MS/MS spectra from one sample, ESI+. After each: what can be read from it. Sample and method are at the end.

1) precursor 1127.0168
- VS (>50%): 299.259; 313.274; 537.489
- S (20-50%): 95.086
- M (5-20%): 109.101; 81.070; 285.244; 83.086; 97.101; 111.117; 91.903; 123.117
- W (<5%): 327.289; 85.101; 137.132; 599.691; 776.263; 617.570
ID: Ion formula probably C68H136NO10+. tR 395 s.
Peak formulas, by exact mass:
  81.070 C6H9+
  83.086 C6H11+
  95.086 C7H11+
  97.101 C7H13+
  109.101 C8H13+
  111.117 C8H15+
  123.117 C9H15+
  299.259 C18H35O3+
  313.274 C19H37O3+
  327.289 C20H39O3+

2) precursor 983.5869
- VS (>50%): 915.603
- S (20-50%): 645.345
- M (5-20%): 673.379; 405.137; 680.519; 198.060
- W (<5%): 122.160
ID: No confident match or formula. tR 417 s.

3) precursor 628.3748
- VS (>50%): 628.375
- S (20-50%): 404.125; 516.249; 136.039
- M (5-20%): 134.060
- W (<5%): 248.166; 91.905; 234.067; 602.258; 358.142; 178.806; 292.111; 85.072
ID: Putatively Bemotrizinol (C38H49N3O5, [M+H]+): CCCCC(CC)COc1ccc(-c2nc(-c3ccc(OC)cc3)nc(-c3ccc(OCC(CC)CCCC)cc3O)n2)c(O)c1. Compound class: Phenol ethers. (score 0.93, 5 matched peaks). tR 406 s.
Peak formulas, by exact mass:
  134.060 C8H8NO+
  136.039 C7H6NO2+
  248.166 C15H22NO2+
  404.125 C22H18N3O5+
  516.249 C30H34N3O5+
  628.375 precursor

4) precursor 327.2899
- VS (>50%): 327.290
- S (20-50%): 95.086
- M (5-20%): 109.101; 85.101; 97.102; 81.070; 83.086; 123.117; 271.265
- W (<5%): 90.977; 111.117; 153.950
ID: The ion is C20H39O3+. (p = 1.00). tR 440 s.
Peak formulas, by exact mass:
  81.070 C6H9+
  83.086 C6H11+
  85.101 C6H13+
  95.086 C7H11+
  97.102 C7H13+
  109.101 C8H13+
  111.117 C8H15+
  123.117 C9H15+
  327.290 precursor

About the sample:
Sample origin: Bacillus subtilis
Acquired on: Q Exactive
Study: Bacillus-Fungus interaction IV
Accession: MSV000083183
